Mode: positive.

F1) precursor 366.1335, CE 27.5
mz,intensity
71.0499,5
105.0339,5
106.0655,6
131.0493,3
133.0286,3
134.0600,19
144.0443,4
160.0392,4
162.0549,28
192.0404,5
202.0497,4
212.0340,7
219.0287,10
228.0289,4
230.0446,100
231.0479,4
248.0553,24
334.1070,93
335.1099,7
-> Likely formula C21H19NO5 ([M+H]+, ion C21H20NO5+). Estimated probability 0.94.
Assigned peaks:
  m/z 334.1070 C20H16NO4+ (CH4O lost)
  m/z 248.0553 C12H10NO5+
  m/z 230.0446 C12H8NO4+
  m/z 219.0287 C11H7O5+
  m/z 162.0549 C9H8NO2+
  m/z 134.0600 C8H8NO+
  m/z 106.0655 C7H8N+
  m/z 105.0339 C7H5O+
  m/z 71.0499 C4H7O+

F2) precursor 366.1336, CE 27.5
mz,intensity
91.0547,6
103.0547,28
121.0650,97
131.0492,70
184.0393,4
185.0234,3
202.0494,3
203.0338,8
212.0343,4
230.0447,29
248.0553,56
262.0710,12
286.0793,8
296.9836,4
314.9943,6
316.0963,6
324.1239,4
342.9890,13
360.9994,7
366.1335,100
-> Likely formula C21H19NO5 ([M+H]+, ion C21H20NO5+). Estimated probability 0.78.
Assigned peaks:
  m/z 366.1335 C21H20NO5+ (precursor)
  m/z 324.1239 C19H18NO4+ (C2H2O lost)
  m/z 316.0963 C20H14NO3+ (CH6O2 lost)
  m/z 262.0710 C13H12NO5+
  m/z 248.0553 C12H10NO5+
  m/z 230.0447 C12H8NO4+
  m/z 203.0338 C11H7O4+
  m/z 131.0492 C9H7O+
  m/z 121.0650 C8H9O+
  m/z 103.0547 C8H7+
  m/z 91.0547 C7H7+

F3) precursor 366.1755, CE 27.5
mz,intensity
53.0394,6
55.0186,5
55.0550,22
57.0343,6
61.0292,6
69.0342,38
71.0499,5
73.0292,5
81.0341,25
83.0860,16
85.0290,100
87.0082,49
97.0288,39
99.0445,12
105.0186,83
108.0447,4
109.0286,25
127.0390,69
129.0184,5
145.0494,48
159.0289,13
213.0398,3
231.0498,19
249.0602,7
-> Likely formula C15H24O9 ([M+NH4]+, ion C15H28NO9+). Estimated probability 0.99.
Chance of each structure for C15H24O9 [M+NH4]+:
  CCC=CCCOC1OC(COC(=O)CC(=O)O)C(O)C(O)C1O, p=0.43
  none of these, p=0.57
Assigned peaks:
  m/z 249.0602 C9H13O8+
  m/z 159.0289 C6H7O5+
  m/z 145.0494 C6H9O4+
  m/z 129.0184 C5H5O4+
  m/z 127.0390 C6H7O3+
  m/z 109.0286 C6H5O2+
  m/z 105.0186 C3H5O4+
  m/z 99.0445 C5H7O2+
  m/z 97.0288 C5H5O2+
  m/z 87.0082 C3H3O3+
  m/z 85.0290 C4H5O2+
  m/z 83.0860 C6H11+
  m/z 81.0341 C5H5O+
  m/z 73.0292 C3H5O2+
  m/z 71.0499 C4H7O+
  m/z 69.0342 C4H5O+
  m/z 61.0292 C2H5O2+
  m/z 57.0343 C3H5O+
  m/z 55.0550 C4H7+
  m/z 55.0186 C3H3O+
  m/z 53.0394 C4H5+

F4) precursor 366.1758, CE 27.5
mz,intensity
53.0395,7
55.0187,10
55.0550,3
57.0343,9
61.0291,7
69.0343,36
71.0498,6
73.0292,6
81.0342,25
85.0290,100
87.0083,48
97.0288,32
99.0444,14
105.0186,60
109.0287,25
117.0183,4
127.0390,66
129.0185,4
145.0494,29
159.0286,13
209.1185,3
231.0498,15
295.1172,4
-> Likely formula C15H24O9 ([M+NH4]+, ion C15H28NO9+). Estimated probability 1.00.
Chance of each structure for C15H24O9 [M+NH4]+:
  CCC=CCCOC1OC(COC(=O)CC(=O)O)C(O)C(O)C1O, p=0.43
  none of these, p=0.57
Assigned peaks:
  m/z 159.0286 C6H7O5+
  m/z 145.0494 C6H9O4+
  m/z 127.0390 C6H7O3+
  m/z 109.0287 C6H5O2+
  m/z 105.0186 C3H5O4+
  m/z 99.0444 C5H7O2+
  m/z 97.0288 C5H5O2+
  m/z 87.0083 C3H3O3+
  m/z 85.0290 C4H5O2+
  m/z 81.0342 C5H5O+
  m/z 73.0292 C3H5O2+
  m/z 71.0498 C4H7O+
  m/z 69.0343 C4H5O+
  m/z 61.0291 C2H5O2+
  m/z 57.0343 C3H5O+
  m/z 55.0187 C3H3O+
  m/z 53.0395 C4H5+

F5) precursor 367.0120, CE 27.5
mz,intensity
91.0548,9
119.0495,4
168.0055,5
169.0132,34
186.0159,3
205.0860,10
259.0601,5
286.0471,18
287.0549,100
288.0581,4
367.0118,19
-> Likely formula C15H10O9S ([M+H]+, ion C15H11O9S+). Likely class: Flavonoids. Estimated probability 0.99.
Assigned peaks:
  m/z 367.0118 C15H11O9S+ (precursor)
  m/z 287.0549 C15H11O6+ (SO3 lost)
  m/z 286.0471 C15H10O6+•
  m/z 259.0601 C14H11O5+
  m/z 169.0132 C7H5O5+
  m/z 91.0548 C7H7+

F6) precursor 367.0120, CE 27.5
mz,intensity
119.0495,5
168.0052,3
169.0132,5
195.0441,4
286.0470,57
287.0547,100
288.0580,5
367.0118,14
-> Likely formula C15H10O9S ([M+H]+, ion C15H11O9S+). Estimated probability 0.99.
Assigned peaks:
  m/z 367.0118 C15H11O9S+ (precursor)
  m/z 287.0547 C15H11O6+ (SO3 lost)
  m/z 286.0470 C15H10O6+•
  m/z 195.0441 C13H7O2+
  m/z 169.0132 C7H5O5+
  m/z 119.0495 C8H7O+

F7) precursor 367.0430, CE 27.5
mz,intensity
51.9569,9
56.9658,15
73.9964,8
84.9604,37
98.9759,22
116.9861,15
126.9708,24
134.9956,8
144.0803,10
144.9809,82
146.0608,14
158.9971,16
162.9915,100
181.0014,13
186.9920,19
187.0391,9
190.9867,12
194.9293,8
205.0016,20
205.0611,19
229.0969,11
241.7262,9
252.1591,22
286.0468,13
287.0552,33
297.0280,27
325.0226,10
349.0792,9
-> Unknown.

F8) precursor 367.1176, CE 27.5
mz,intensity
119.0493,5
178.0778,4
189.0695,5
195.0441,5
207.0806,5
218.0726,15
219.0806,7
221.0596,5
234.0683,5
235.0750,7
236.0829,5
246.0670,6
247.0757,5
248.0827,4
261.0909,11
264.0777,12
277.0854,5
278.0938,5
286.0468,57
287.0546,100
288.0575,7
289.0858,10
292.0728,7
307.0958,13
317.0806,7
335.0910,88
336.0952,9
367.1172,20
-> Likely formula C21H18O6 ([M+H]+, ion C21H19O6+). Estimated probability 0.78.
Assigned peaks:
  m/z 367.1172 C21H19O6+ (precursor)
  m/z 335.0910 C20H15O5+ (CH4O lost)
  m/z 317.0806 C20H13O4+ (CH6O2 lost)
  m/z 307.0958 C19H15O4+ (C2H4O2 lost)
  m/z 289.0858 C19H13O3+ (C2H6O3 lost)
  m/z 287.0546 C15H11O6+ (C6H8 lost)
  m/z 286.0468 C15H10O6+•
  m/z 277.0854 C18H13O3+ (C3H6O3 lost)
  m/z 264.0777 C17H12O3+•
  m/z 261.0909 C18H13O2+
  m/z 247.0757 C17H11O2+
  m/z 235.0750 C16H11O2+
  m/z 221.0596 C15H9O2+
  m/z 219.0806 C16H11O+
  m/z 218.0726 C16H10O+•
  m/z 207.0806 C15H11O+
  m/z 195.0441 C13H7O2+
  m/z 189.0695 C15H9+
  m/z 119.0493 C8H7O+

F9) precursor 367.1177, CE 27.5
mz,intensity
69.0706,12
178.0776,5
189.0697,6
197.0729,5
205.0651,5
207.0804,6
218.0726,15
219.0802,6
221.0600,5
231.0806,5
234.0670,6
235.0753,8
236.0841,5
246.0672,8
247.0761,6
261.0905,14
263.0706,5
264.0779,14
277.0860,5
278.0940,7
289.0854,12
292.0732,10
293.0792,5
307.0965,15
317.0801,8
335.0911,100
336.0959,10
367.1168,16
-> Ion formula C21H19O6+; adduct and structure open. Estimated probability 0.99.
Assigned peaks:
  m/z 367.1168 C21H19O6+ (precursor)
  m/z 335.0911 C20H15O5+ (CH4O lost)
  m/z 317.0801 C20H13O4+ (CH6O2 lost)
  m/z 307.0965 C19H15O4+ (C2H4O2 lost)
  m/z 289.0854 C19H13O3+ (C2H6O3 lost)
  m/z 277.0860 C18H13O3+ (C3H6O3 lost)
  m/z 264.0779 C17H12O3+•
  m/z 263.0706 C17H11O3+
  m/z 261.0905 C18H13O2+
  m/z 247.0761 C17H11O2+
  m/z 235.0753 C16H11O2+
  m/z 231.0806 C17H11O+
  m/z 221.0600 C15H9O2+
  m/z 219.0802 C16H11O+
  m/z 218.0726 C16H10O+•
  m/z 207.0804 C15H11O+
  m/z 205.0651 C15H9O+
  m/z 189.0697 C15H9+
  m/z 69.0706 C5H9+

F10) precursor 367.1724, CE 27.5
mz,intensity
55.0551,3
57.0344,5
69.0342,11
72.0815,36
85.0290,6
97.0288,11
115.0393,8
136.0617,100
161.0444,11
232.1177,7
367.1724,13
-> Likely formula C15H22N6O5 ([M+H]+, ion C15H23N6O5+). Estimated probability 0.97.
Chance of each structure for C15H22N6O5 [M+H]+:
  CC(C)C(N)C(=O)OC1C(CO)OC(n2cnc3c(N)ncnc32)C1O (in silico), p=0.07
  CC(C)C(N)C(=O)OC1C(O)C(CO)OC1n1cnc2c(N)ncnc21 (in silico), p=0.06
  none of these, p=0.87
Assigned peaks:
  m/z 367.1724 C15H23N6O5+ (precursor)
  m/z 232.1177 C10H18NO5+
  m/z 161.0444 C6H9O5+
  m/z 136.0617 C5H6N5+
  m/z 115.0393 C5H7O3+
  m/z 97.0288 C5H5O2+
  m/z 85.0290 C4H5O2+
  m/z 72.0815 C4H10N+
  m/z 69.0342 C4H5O+
  m/z 57.0344 C3H5O+

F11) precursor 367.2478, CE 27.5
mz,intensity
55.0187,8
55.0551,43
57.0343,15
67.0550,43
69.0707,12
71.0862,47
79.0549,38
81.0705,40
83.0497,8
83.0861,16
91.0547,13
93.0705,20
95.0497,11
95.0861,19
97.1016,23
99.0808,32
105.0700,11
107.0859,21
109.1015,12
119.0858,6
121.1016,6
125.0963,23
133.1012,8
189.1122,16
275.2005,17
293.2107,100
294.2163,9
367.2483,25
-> Ion formula C21H35O5+; adduct and structure open. Estimated probability 0.96.
Assigned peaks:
  m/z 367.2483 C21H35O5+ (precursor)
  m/z 293.2107 C18H29O3+ (C3H6O2 lost)
  m/z 275.2005 C18H27O2+ (C3H8O3 lost)
  m/z 189.1122 C9H17O4+
  m/z 133.1012 C10H13+
  m/z 125.0963 C8H13O+
  m/z 121.1016 C9H13+
  m/z 119.0858 C9H11+
  m/z 109.1015 C8H13+
  m/z 107.0859 C8H11+
  m/z 105.0700 C8H9+
  m/z 99.0808 C6H11O+
  m/z 97.1016 C7H13+
  m/z 95.0861 C7H11+
  m/z 95.0497 C6H7O+
  m/z 93.0705 C7H9+
  m/z 91.0547 C7H7+
  m/z 83.0861 C6H11+
  m/z 83.0497 C5H7O+
  m/z 81.0705 C6H9+
  m/z 79.0549 C6H7+
  m/z 71.0862 C5H11+
  m/z 69.0707 C5H9+
  m/z 67.0550 C5H7+
  m/z 57.0343 C3H5O+
  m/z 55.0551 C4H7+
  m/z 55.0187 C3H3O+

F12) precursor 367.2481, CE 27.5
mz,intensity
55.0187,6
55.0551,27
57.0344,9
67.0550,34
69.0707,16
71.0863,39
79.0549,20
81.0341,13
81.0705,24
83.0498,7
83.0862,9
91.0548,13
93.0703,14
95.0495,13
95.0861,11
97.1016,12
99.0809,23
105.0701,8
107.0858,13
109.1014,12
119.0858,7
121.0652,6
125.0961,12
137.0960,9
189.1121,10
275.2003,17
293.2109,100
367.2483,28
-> Ion formula C21H35O5+; adduct and structure open. Estimated probability 0.96.
Assigned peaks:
  m/z 367.2483 C21H35O5+ (precursor)
  m/z 293.2109 C18H29O3+ (C3H6O2 lost)
  m/z 275.2003 C18H27O2+ (C3H8O3 lost)
  m/z 189.1121 C9H17O4+
  m/z 137.0960 C9H13O+
  m/z 125.0961 C8H13O+
  m/z 121.0652 C8H9O+
  m/z 119.0858 C9H11+
  m/z 109.1014 C8H13+
  m/z 107.0858 C8H11+
  m/z 105.0701 C8H9+
  m/z 99.0809 C6H11O+
  m/z 97.1016 C7H13+
  m/z 95.0861 C7H11+
  m/z 95.0495 C6H7O+
  m/z 93.0703 C7H9+
  m/z 91.0548 C7H7+
  m/z 83.0862 C6H11+
  m/z 83.0498 C5H7O+
  m/z 81.0705 C6H9+
  m/z 81.0341 C5H5O+
  m/z 79.0549 C6H7+
  m/z 71.0863 C5H11+
  m/z 69.0707 C5H9+
  m/z 67.0550 C5H7+
  m/z 57.0344 C3H5O+
  m/z 55.0551 C4H7+
  m/z 55.0187 C3H3O+

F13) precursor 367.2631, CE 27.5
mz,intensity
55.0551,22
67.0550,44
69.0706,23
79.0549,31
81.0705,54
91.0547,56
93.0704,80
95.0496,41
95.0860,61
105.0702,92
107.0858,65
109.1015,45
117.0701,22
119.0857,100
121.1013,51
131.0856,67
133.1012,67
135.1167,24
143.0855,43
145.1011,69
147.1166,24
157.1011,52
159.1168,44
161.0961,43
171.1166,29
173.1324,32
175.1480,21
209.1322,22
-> Ion formula C25H35O2+; adduct and structure open. Estimated probability 0.99.
Assigned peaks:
  m/z 209.1322 C16H17+
  m/z 175.1480 C13H19+
  m/z 173.1324 C13H17+
  m/z 171.1166 C13H15+
  m/z 161.0961 C11H13O+
  m/z 159.1168 C12H15+
  m/z 157.1011 C12H13+
  m/z 147.1166 C11H15+
  m/z 145.1011 C11H13+
  m/z 143.0855 C11H11+
  m/z 135.1167 C10H15+
  m/z 133.1012 C10H13+
  m/z 131.0856 C10H11+
  m/z 121.1013 C9H13+
  m/z 119.0857 C9H11+
  m/z 117.0701 C9H9+
  m/z 109.1015 C8H13+
  m/z 107.0858 C8H11+
  m/z 105.0702 C8H9+
  m/z 95.0860 C7H11+
  m/z 95.0496 C6H7O+
  m/z 93.0704 C7H9+
  m/z 91.0547 C7H7+
  m/z 81.0705 C6H9+
  m/z 79.0549 C6H7+
  m/z 69.0706 C5H9+
  m/z 67.0550 C5H7+
  m/z 55.0551 C4H7+

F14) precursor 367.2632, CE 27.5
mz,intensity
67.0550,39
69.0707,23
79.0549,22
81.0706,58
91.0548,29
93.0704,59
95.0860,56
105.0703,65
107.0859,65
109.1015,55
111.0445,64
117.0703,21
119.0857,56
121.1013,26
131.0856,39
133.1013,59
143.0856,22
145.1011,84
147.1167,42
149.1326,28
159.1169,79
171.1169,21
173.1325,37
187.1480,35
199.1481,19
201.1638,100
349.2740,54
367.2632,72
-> Ion formula C25H35O2+; adduct and structure open. Estimated probability 0.99.
Chance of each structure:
  CC(C=O)=CC=CC=C(C)C=CC=C(C)C=CC1C(C)=CC(O)CC1(C)C as [M+H]+, p=0.19
  CC(C=O)=CC=CC=C(C)C=CC=C(C)C=CC1(O)C(C)(C)CCCC1(C)O as [M+H-H2O]+, p=0.08
  none of these, p=0.73
Assigned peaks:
  m/z 367.2632 C25H35O2+ (precursor)
  m/z 201.1638 C15H21+
  m/z 199.1481 C15H19+
  m/z 187.1480 C14H19+
  m/z 173.1325 C13H17+
  m/z 171.1169 C13H15+
  m/z 159.1169 C12H15+
  m/z 149.1326 C11H17+
  m/z 147.1167 C11H15+
  m/z 145.1011 C11H13+
  m/z 143.0856 C11H11+
  m/z 133.1013 C10H13+
  m/z 131.0856 C10H11+
  m/z 121.1013 C9H13+
  m/z 119.0857 C9H11+
  m/z 117.0703 C9H9+
  m/z 111.0445 C6H7O2+
  m/z 109.1015 C8H13+
  m/z 107.0859 C8H11+
  m/z 105.0703 C8H9+
  m/z 95.0860 C7H11+
  m/z 93.0704 C7H9+
  m/z 91.0548 C7H7+
  m/z 81.0706 C6H9+
  m/z 79.0549 C6H7+
  m/z 69.0707 C5H9+
  m/z 67.0550 C5H7+

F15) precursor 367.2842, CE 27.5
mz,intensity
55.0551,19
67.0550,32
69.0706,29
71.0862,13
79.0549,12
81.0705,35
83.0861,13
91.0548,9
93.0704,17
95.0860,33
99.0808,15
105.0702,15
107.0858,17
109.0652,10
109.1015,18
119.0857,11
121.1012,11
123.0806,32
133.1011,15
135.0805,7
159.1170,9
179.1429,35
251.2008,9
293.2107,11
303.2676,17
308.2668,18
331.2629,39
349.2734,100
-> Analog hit: FA 18:2;O3 | [M+H-H2O]+ | delta +56.0626 | +C4H8. 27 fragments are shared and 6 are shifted. That gives C22H39O4+. Treat the relationship as a lead only.
Assigned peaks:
  m/z 349.2734 C22H37O3+ (H2O lost)
  m/z 331.2629 C22H35O2+ (2 H2O lost)
  m/z 293.2107 C18H29O3+ (C4H10O lost)
  m/z 251.2008 C16H27O2+
  m/z 179.1429 C12H19O+
  m/z 159.1170 C12H15+
  m/z 135.0805 C9H11O+
  m/z 133.1011 C10H13+
  m/z 123.0806 C8H11O+
  m/z 121.1012 C9H13+
  m/z 119.0857 C9H11+
  m/z 109.1015 C8H13+
  m/z 109.0652 C7H9O+
  m/z 107.0858 C8H11+
  m/z 105.0702 C8H9+
  m/z 95.0860 C7H11+
  m/z 93.0704 C7H9+
  m/z 91.0548 C7H7+
  m/z 83.0861 C6H11+
  m/z 81.0705 C6H9+
  m/z 79.0549 C6H7+
  m/z 69.0706 C5H9+
  m/z 67.0550 C5H7+
  m/z 55.0551 C4H7+

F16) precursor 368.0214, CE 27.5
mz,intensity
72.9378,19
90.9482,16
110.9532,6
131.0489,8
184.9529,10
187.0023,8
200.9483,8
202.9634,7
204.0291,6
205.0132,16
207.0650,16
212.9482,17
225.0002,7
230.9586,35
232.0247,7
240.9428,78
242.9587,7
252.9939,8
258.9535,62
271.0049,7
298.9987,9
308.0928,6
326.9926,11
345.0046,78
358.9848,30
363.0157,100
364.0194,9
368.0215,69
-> Unknown.

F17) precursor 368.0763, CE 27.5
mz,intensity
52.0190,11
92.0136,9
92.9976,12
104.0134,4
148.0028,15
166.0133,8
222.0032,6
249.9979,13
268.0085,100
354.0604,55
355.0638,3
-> Not annotated.

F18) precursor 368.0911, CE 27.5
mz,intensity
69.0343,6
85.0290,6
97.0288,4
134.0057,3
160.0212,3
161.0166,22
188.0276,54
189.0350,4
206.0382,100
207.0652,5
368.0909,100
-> Likely formula C15H17N3O6S ([M+H]+, ion C15H18N3O6S+). Estimated probability 0.95.
Chance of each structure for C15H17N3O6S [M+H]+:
  OCC1OC(OCc2cccc3sc4nncn4c23)C(O)C(O)C1O (in silico), p=0.18
  none of these, p=0.82
Assigned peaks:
  m/z 368.0909 C15H18N3O6S+ (precursor)
  m/z 207.0652 C11H11O4+
  m/z 206.0382 C9H8N3OS+
  m/z 188.0276 C9H6N3S+
  m/z 161.0166 C8H5N2S+
  m/z 85.0290 C4H5O2+
  m/z 69.0343 C4H5O+

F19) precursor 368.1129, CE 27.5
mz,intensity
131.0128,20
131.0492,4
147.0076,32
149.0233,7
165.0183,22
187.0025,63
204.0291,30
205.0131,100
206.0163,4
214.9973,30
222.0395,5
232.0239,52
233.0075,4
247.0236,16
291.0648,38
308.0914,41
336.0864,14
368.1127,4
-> Likely formula C20H17NO6 ([M+H]+, ion C20H18NO6+). Estimated probability 0.99.
Assigned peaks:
  m/z 368.1127 C20H18NO6+ (precursor)
  m/z 336.0864 C19H14NO5+ (CH4O lost)
  m/z 308.0914 C18H14NO4+ (C2H4O2 lost)
  m/z 291.0648 C18H11O4+ (C2H7NO2 lost)
  m/z 247.0236 C12H7O6+
  m/z 232.0239 C11H6NO5+
  m/z 222.0395 C10H8NO5+
  m/z 204.0291 C10H6NO4+
  m/z 165.0183 C8H5O4+
  m/z 149.0233 C8H5O3+
  m/z 131.0492 C9H7O+

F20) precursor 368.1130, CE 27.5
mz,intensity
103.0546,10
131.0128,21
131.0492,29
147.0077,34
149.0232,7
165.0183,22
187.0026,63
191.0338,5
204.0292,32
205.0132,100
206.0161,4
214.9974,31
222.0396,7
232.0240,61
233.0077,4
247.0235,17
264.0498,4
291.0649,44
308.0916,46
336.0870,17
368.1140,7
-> Ion formula C20H18NO6+; adduct and structure open. Estimated probability 1.00.
Assigned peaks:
  m/z 368.1140 C20H18NO6+ (precursor)
  m/z 336.0870 C19H14NO5+ (CH4O lost)
  m/z 308.0916 C18H14NO4+ (C2H4O2 lost)
  m/z 291.0649 C18H11O4+ (C2H7NO2 lost)
  m/z 264.0498 C12H10NO6+
  m/z 247.0235 C12H7O6+
  m/z 232.0240 C11H6NO5+
  m/z 222.0396 C10H8NO5+
  m/z 204.0292 C10H6NO4+
  m/z 191.0338 C10H7O4+
  m/z 165.0183 C8H5O4+
  m/z 149.0232 C8H5O3+
  m/z 131.0492 C9H7O+
  m/z 103.0546 C8H7+

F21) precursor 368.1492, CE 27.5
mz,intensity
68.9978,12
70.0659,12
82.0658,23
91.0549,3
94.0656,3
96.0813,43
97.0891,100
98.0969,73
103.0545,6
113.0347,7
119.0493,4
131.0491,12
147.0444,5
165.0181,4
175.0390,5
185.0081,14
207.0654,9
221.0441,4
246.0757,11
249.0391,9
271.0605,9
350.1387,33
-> Ion formula probably C21H22NO5+. Estimated probability 0.83.
Chance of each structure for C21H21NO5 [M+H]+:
  O=c1cc(-c2ccc(OCCN3CCCC3)cc2)oc2cc(O)cc(O)c12, p=0.14
  CN1CCC(c2c(O)cc(O)c3c(=O)cc(-c4ccccc4)oc23)C1CO, p=0.04
  none of these, p=0.82
Assigned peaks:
  m/z 350.1387 C21H20NO4+ (H2O lost)
  m/z 271.0605 C15H11O5+ (C6H11N lost)
  m/z 246.0757 C13H12NO4+
  m/z 221.0441 C11H9O5+
  m/z 207.0654 C11H11O4+
  m/z 175.0390 C10H7O3+
  m/z 165.0181 C8H5O4+
  m/z 147.0444 C9H7O2+
  m/z 131.0491 C9H7O+
  m/z 119.0493 C8H7O+
  m/z 103.0545 C8H7+
  m/z 98.0969 C6H12N+
  m/z 96.0813 C6H10N+
  m/z 82.0658 C5H8N+
  m/z 70.0659 C4H8N+
  m/z 68.9978 C3HO2+

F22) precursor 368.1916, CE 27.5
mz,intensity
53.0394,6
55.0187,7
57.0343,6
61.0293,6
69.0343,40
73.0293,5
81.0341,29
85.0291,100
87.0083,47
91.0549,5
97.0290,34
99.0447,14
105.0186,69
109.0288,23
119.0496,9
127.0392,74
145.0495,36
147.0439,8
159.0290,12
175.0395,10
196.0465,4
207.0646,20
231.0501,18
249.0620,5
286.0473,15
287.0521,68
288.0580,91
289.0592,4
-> Likely formula C15H26O9 ([M+NH4]+, ion C15H30NO9+). Estimated probability 0.95.
Chance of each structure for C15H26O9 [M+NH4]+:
  CCCCCCOC1OC(COC(=O)CC(=O)O)C(O)C(O)C1O (in silico), p=0.18
  none of these, p=0.82
Assigned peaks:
  m/z 175.0395 C10H7O3+
  m/z 159.0290 C6H7O5+
  m/z 147.0439 C9H7O2+
  m/z 145.0495 C6H9O4+
  m/z 127.0392 C6H7O3+
  m/z 119.0496 C8H7O+
  m/z 109.0288 C6H5O2+
  m/z 105.0186 C3H5O4+
  m/z 99.0447 C5H7O2+
  m/z 97.0290 C5H5O2+
  m/z 91.0549 C7H7+
  m/z 87.0083 C3H3O3+
  m/z 85.0291 C4H5O2+
  m/z 81.0341 C5H5O+
  m/z 73.0293 C3H5O2+
  m/z 69.0343 C4H5O+
  m/z 61.0293 C2H5O2+
  m/z 57.0343 C3H5O+
  m/z 55.0187 C3H3O+
  m/z 53.0394 C4H5+

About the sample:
Species named by the depositors: Scutellaria barbata
Mass spectrometer: Q Exactive
Dataset: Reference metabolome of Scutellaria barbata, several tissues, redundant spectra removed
